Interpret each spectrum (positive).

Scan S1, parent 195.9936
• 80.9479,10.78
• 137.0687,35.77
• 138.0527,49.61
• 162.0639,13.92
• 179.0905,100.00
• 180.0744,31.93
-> Unassigned. Observed at 0.2 min.

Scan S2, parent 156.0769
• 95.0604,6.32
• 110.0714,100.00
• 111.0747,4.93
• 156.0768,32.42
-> [M+H]+ of C6H9N3O2: histidine, NC(Cc1c[nH]cn1)C(=O)O. Class: Carboxylic acids and derivatives. Confidence 0.91. Observed at 0.3 min.
Candidates for C6H9N3O2 [M+H]+, with the chance of each: histidine, NC(Cc1c[nH]cn1)C(=O)O 91%; none of these 9%
Peaks: 95.0604 C5H7N2+ (CH3NO2 lost); 110.0714 C5H8N3+ histidine immonium; 156.0768 C6H10N3O2+ precursor

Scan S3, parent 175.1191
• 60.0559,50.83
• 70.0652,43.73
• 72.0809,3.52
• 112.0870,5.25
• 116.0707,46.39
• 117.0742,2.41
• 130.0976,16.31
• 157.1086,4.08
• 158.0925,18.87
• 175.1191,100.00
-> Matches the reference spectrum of Arginine. Formula C6H14N4O2, ion [M+H]+, structure N=C(N)NCCCC(N)C(=O)O. Belongs to Organic acids and derivatives / Carboxylic acids and derivatives. Observed at 0.3 min.
Peaks: 70.0652 C4H8N+ (C2H7N3O2 lost); 72.0809 C4H10N+ (C2H5N3O2 lost); 112.0870 C5H10N3+ (CH5NO2 lost); 116.0707 C5H10NO2+ from *CCCC(N)C(=O)O; 130.0976 C5H12N3O+ (CH3NO lost); 157.1086 C6H13N4O+ (H2O lost); 158.0925 C6H12N3O2+ (NH3 lost); 175.1191 C6H15N4O2+ precursor

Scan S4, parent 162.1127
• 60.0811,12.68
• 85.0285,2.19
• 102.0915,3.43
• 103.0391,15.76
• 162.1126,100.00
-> Composition C7H16NO3+; not identified further. Confidence 1.00. Observed at 0.3 min.
Peaks: 60.0811 C3H10N+ (C4H6O3 lost); 85.0285 C4H5O2+ (C3H11NO lost); 102.0915 C5H12NO+ (C2H4O2 lost); 103.0391 C4H7O3+ (C3H9N lost); 162.1126 C7H16NO3+ precursor

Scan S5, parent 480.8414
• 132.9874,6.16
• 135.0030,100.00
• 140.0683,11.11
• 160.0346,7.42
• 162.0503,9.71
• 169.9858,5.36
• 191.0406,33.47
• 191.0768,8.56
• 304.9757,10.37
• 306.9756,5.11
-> Unknown. Observed at 0.3 min.

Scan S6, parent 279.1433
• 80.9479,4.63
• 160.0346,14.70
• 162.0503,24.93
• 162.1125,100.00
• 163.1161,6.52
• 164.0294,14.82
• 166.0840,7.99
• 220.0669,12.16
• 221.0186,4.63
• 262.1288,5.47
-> Not annotated. Observed at 0.3 min.

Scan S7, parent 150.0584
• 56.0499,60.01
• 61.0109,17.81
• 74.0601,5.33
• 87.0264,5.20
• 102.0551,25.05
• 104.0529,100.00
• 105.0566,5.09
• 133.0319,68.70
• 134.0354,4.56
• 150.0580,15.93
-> Level 2: Methionine | C5H11NO2S | [M+H]+ | CSCCC(N)C(=O)O. Compound class: Organic acids and derivatives / Carboxylic acids and derivatives. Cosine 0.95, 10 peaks. Observed at 0.4 min.
Peaks: 56.0499 C3H6N+ (C2H6O2S lost); 61.0109 C2H5S+ (C3H7NO2 lost); 74.0601 C3H8NO+ (C2H4OS lost); 87.0264 C4H7S+ (CH5NO2 lost); 102.0551 C4H8NO2+ (CH4S lost); 104.0529 C4H10NS+ (CH2O2 lost); 133.0319 C5H9O2S+ (NH3 lost); 150.0580 C5H12NO2S+ precursor

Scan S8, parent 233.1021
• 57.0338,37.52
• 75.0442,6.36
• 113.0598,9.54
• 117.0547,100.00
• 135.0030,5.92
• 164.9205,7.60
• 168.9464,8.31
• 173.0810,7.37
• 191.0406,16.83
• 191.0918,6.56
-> Composition C10H17O6+; not identified further. Confidence 0.91. Observed at 0.4 min.
Peaks: 57.0338 C3H5O+ (C7H12O5 lost); 75.0442 C3H7O2+ (C7H10O4 lost); 113.0598 C6H9O2+ (C4H8O4 lost); 117.0547 C5H9O3+ (C5H8O3 lost); 173.0810 C8H13O4+ (C2H4O2 lost); 191.0918 C8H15O5+ (C2H2O lost)

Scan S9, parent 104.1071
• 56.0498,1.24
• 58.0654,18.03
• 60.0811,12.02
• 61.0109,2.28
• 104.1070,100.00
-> [M]+ of C5H14NO: Choline, C[N+](C)(C)CCO. Class: Organonitrogen compounds. Confidence 0.92. Observed at 0.4 min.
Candidates for C5H14NO [M]+, with the chance of each: Choline, C[N+](C)(C)CCO 92%; none of these 8%
Peaks: 56.0498 C3H6N+ (C2H8O lost); 58.0654 C3H8N+ dimethyliminium; 60.0811 C3H10N+ protonated trimethylamine; 104.1070 C5H14NO+ precursor

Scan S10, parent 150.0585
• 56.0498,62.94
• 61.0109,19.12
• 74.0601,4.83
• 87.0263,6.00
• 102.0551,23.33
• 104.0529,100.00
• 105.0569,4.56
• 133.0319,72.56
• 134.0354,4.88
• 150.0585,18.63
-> C5H11NO2S, seen as [M+H]+. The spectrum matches Methionine, C(=O)(O)C(N)CCSC (MSI level 2). Isomers are not excluded. (Carboxylic acids and derivatives). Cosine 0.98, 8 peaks. Observed at 0.5 min.
Peaks: 56.0498 C3H6N+ (C2H6O2S lost); 61.0109 C2H5S+ (C3H7NO2 lost); 74.0601 C3H8NO+ (C2H4OS lost); 87.0263 C4H7S+ (CH5NO2 lost); 102.0551 C4H8NO2+ (CH4S lost); 104.0529 C4H10NS+ (CH2O2 lost); 133.0319 C5H9O2S+ (NH3 lost); 150.0585 C5H12NO2S+ precursor

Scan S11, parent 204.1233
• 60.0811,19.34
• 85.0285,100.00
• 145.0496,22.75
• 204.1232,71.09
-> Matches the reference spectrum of Acetylcarnitine. Formula C9H18NO4, ion [M]+, structure CC(=O)OC(CC(=O)O)C[N+](C)(C)C. Class: Lipids and lipid-like molecules > Fatty Acyls. Observed at 0.5 min.
Peaks: 60.0811 C3H10N+ protonated trimethylamine; 85.0285 C4H5O2+ acylcarnitine marker; 145.0496 C6H9O4+ from *CC(CC(=O)O)OC(C)=O; 204.1232 C9H18NO4+ precursor

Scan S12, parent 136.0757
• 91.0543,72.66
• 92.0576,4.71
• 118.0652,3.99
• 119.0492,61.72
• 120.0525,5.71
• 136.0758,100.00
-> Composition C8H10NO+; not identified further. May be an in-source fragment. Confidence 1.00. Observed at 0.5 min.
Peaks: 91.0543 C7H7+ (CH3NO lost); 118.0652 C8H8N+ (H2O lost); 119.0492 C8H7O+ (NH3 lost); 136.0758 C8H10NO+ precursor

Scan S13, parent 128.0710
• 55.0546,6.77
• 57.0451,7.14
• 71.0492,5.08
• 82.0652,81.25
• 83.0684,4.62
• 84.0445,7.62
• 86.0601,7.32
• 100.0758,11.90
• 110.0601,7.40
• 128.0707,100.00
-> Composition C6H10NO2+; not identified further. Confidence 1.00. Observed at 0.5 min.
Peaks: 55.0546 C4H7+ (C2H3NO2 lost); 71.0492 C4H7O+ (C2H3NO lost); 82.0652 C5H8N+ (CH2O2 lost); 84.0445 C4H6NO+ (C2H4O lost); 86.0601 C4H8NO+ (C2H2O lost); 100.0758 C5H10NO+ (CO lost); 110.0601 C6H8NO+ (H2O lost); 128.0707 C6H10NO2+ precursor

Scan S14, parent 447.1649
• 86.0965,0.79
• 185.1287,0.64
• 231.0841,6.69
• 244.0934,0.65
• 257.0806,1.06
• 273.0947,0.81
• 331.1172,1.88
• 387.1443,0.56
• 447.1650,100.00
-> Unassigned. Observed at 0.6 min.

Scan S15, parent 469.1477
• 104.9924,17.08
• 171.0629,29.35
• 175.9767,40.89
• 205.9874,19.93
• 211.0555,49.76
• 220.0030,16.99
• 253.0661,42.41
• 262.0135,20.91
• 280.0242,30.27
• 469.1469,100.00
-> No annotation. Observed at 0.6 min.

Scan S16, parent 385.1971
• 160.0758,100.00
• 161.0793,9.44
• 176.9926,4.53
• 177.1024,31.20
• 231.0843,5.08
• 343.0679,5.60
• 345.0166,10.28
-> Unknown. Observed at 0.6 min.

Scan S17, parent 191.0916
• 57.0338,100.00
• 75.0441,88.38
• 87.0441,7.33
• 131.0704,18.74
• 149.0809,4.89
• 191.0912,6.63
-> Composition C8H15O5+; not identified further. Confidence 0.99. Observed at 0.7 min.
Peaks: 57.0338 C3H5O+ (C5H10O4 lost); 75.0441 C3H7O2+ (C5H8O3 lost); 87.0441 C4H7O2+ (C4H8O3 lost); 131.0704 C6H11O3+ (C2H4O2 lost); 149.0809 C6H13O4+ (C2H2O lost); 191.0912 C8H15O5+ precursor

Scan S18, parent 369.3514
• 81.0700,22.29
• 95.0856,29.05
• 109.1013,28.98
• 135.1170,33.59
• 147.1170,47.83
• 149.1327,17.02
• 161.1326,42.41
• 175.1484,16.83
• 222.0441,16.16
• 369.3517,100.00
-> Composition C27H45+; not identified further. Class: Steroids and steroid derivatives. Confidence 1.00. Observed at 0.7 min.
Peaks: 81.0700 C6H9+; 95.0856 C7H11+; 109.1013 C8H13+; 135.1170 C10H15+; 147.1170 C11H15+; 149.1327 C11H17+; 161.1326 C12H17+; 175.1484 C13H19+ (C14H26 lost); 369.3517 C27H45+ precursor

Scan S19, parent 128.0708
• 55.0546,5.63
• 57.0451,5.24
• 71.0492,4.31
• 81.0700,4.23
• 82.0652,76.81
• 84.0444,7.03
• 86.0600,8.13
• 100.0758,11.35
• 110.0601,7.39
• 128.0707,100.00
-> Composition C6H10NO2+; not identified further. Class: Carboxylic acids and derivatives. Confidence 1.00. Observed at 0.7 min.
Peaks: 55.0546 C4H7+ (C2H3NO2 lost); 71.0492 C4H7O+ (C2H3NO lost); 82.0652 C5H8N+ (CH2O2 lost); 84.0444 C4H6NO+ (C2H4O lost); 86.0600 C4H8NO+ (C2H2O lost); 100.0758 C5H10NO+ (CO lost); 110.0601 C6H8NO+ (H2O lost); 128.0707 C6H10NO2+ precursor

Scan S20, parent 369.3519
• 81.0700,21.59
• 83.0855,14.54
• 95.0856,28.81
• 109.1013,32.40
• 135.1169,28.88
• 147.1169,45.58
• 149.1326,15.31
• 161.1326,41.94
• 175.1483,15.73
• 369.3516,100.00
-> Composition C27H45+; not identified further. Class: Steroids and steroid derivatives. Confidence 1.00. Observed at 0.8 min.
Peaks: 81.0700 C6H9+; 83.0855 C6H11+; 95.0856 C7H11+; 109.1013 C8H13+; 135.1169 C10H15+; 147.1169 C11H15+; 149.1326 C11H17+; 161.1326 C12H17+; 175.1483 C13H19+ (C14H26 lost); 369.3516 C27H45+ precursor

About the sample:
Sample origin: Baboon
Acquired on: Q Exactive
Study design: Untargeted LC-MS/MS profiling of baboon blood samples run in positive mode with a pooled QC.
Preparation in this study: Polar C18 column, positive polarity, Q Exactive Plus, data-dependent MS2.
Method: Polar C18, positive polarity, Q Exactive Plus, ddMS2
Material: blood
Title: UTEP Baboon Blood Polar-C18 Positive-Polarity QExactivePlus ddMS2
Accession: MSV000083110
